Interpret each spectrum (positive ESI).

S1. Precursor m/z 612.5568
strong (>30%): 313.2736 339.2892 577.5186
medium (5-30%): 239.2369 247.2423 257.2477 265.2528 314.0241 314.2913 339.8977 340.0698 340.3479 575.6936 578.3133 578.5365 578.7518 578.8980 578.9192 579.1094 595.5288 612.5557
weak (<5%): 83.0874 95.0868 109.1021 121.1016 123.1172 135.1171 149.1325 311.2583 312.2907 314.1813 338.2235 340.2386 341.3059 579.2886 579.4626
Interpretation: Main product ions: 595.5288 C37H71O5+, 577.5186 C37H69O4+, 339.2892 C21H39O3+, 313.2736 C19H37O3+, 265.2528 C18H33O+, 239.2369 C16H31O+. [M+NH4]+ of DG 16:0_18:1, C37H70O5 (rule-based lipid annotation). Observed at 7.9 min.

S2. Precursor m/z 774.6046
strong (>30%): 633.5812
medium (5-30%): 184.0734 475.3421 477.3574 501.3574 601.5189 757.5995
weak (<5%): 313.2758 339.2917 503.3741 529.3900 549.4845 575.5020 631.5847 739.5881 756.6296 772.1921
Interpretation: Assigned ions: 633.5812 C41H77O4+, 501.3574 C24H54O8P+. Precursor ion composition C43H85NO8P+; no structure assigned. Observed at 7.8 min.

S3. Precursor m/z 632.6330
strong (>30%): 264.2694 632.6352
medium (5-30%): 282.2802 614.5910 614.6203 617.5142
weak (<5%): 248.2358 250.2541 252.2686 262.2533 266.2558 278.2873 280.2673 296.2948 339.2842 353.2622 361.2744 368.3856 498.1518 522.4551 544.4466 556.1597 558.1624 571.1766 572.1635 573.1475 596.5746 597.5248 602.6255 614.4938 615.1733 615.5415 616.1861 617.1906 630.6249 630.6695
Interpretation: The ion is best explained as C42H82NO2+. Observed at 7.9 min.

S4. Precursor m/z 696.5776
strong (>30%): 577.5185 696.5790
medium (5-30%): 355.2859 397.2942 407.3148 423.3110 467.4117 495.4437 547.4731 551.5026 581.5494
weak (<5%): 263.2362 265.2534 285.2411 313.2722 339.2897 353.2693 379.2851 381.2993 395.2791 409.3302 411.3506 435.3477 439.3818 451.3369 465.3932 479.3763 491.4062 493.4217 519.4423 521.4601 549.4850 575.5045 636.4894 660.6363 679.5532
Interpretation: Tentative composition C41H78NO7+. (p = 0.54). Observed at 7.9 min.

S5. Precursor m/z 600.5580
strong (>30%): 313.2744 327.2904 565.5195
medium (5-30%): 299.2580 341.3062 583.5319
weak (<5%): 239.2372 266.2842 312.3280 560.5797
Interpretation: Fragment formulas: 565.5195 C36H69O4+, 341.3062 C21H41O3+, 327.2904 C20H39O3+, 313.2744 C19H37O3+. Head-group and chain ions give diacylglycerol: DG 16:0_17:0, C36H70O5, [M+NH4]+. Observed at 8.0 min.

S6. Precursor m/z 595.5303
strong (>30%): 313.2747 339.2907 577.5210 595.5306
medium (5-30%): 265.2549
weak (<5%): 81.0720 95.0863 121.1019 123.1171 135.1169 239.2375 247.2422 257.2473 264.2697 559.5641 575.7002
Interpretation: Main product ions: 577.5210 C37H69O4+, 313.2747 C19H37O3+. Tentative composition C37H71O5+. Observed at 7.9 min.

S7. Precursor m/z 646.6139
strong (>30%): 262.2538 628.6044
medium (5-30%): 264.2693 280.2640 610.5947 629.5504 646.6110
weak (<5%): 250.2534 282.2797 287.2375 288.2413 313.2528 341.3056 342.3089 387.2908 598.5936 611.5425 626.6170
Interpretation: C42H80NO3+; most likely C42H79NO3 as [M+H]+. No structure assigned. (p = 0.98). Observed at 8.0 min.

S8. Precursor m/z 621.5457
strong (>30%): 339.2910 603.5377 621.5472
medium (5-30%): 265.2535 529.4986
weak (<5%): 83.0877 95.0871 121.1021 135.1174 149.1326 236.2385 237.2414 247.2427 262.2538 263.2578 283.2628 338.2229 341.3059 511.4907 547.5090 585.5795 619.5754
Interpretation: Fragments: 603.5377 C39H71O4+, 529.4986 C36H65O2+, 339.2910 C21H39O3+, 265.2535 C18H33O+. The ion is C39H73O5+. Class: Glycerolipids. (p = 1.00). Observed at 8.0 min.

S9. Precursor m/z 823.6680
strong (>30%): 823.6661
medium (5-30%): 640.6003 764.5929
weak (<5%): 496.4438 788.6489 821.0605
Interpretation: Lipid SM 41:1;O2 (C46H93N2O6P, [M+Na]+); chains and positions are not fixed. (p = 0.93). Observed at 7.8 min.

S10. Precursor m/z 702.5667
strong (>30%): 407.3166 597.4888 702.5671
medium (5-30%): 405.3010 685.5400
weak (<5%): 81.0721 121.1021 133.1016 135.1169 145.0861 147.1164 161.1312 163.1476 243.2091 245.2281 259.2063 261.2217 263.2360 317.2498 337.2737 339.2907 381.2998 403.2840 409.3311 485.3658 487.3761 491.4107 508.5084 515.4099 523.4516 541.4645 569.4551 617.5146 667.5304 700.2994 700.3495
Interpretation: C43H76NO6+; most likely C43H72O6 as [M+NH4]+. No structure assigned. (p = 0.98). Observed at 7.9 min.

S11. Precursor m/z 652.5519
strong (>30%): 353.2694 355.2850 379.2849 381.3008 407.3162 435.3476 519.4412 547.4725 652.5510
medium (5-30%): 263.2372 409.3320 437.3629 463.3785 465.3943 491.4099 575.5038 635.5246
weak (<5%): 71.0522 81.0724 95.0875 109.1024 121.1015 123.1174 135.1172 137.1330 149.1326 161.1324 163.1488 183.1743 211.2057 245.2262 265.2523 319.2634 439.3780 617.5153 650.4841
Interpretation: Level 3: TG 36:2 | C39H70O6 | [M+NH4]+. Observed at 7.9 min.

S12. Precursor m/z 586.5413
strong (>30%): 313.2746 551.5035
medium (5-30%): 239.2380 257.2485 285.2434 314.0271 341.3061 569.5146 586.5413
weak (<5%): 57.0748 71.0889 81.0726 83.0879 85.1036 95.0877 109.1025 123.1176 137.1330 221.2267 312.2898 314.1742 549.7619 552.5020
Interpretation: Level 3: DG 16:0_16:0 | C35H68O5 | [M+NH4]+. The spectrum gives chain length, not branching or attachment site. Observed at 7.8 min.

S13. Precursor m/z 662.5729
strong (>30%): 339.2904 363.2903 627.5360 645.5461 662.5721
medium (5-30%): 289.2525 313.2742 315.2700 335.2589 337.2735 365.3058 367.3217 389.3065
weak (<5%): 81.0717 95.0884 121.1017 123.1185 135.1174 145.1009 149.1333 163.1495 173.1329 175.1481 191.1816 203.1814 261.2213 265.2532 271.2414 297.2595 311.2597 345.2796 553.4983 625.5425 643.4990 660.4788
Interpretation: DG 38:4, C41H72O5, [M+NH4]+; diacylglycerol by its class-specific fragments. Observed at 7.8 min.

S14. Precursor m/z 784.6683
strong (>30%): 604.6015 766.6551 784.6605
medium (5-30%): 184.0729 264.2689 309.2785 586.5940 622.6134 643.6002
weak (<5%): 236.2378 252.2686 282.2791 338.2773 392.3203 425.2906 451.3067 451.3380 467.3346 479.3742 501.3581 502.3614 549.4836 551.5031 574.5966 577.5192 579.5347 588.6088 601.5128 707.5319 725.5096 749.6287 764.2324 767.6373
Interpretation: Peaks explained: 766.6551 C46H88NO7+, 604.6015 C40H78NO2+. [M+H]+ of C46H89NO8. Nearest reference: HexCer 18:1;O2/22:0; the fit is partial. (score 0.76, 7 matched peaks). Observed at 7.8 min.

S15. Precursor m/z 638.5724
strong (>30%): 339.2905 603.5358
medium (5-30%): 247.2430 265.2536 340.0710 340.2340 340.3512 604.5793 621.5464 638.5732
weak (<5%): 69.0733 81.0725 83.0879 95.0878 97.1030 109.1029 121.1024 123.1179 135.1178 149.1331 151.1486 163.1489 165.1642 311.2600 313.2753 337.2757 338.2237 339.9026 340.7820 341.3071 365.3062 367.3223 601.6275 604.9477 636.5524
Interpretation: Fragments are those of a diacylglycerol. Mass fits DG 18:1_18:1, C39H72O5, as [M+NH4]+. Observed at 8.0 min.

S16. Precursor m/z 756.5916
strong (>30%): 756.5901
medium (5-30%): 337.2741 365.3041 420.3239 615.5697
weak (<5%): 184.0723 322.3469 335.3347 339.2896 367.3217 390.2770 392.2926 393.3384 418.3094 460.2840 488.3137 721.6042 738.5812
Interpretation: C43H83NO7P+; most likely C43H82NO7P as [M+H]+. No structure assigned. (p = 0.99). Observed at 7.7 min.

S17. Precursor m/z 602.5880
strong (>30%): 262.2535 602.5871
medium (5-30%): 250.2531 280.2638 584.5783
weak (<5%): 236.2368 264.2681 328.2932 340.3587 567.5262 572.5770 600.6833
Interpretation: The ion is C40H76NO2+. (p = 1.00). Observed at 8.0 min.

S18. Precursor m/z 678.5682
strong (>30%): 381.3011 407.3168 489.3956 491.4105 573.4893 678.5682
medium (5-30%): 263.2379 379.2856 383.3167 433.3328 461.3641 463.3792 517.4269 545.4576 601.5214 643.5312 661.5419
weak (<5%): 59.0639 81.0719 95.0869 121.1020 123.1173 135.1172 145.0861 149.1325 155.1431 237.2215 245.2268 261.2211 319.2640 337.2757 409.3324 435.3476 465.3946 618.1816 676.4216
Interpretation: Fragment formulas: 573.4893 C37H65O4+, 407.3168 C25H43O4+, 381.3011 C23H41O4+. Level 3: TG 38:3 | C41H72O6 | [M+NH4]+. Only the total of carbons and double bonds is known. Observed at 8.0 min.

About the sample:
Organism: Homo sapiens
Method: QTOF positive mode
Material: white subcutaneous adipose tissue
Data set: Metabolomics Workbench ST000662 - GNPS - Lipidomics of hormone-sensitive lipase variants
Keywords: Metabolomics Workbench, ST000662, MS analysis
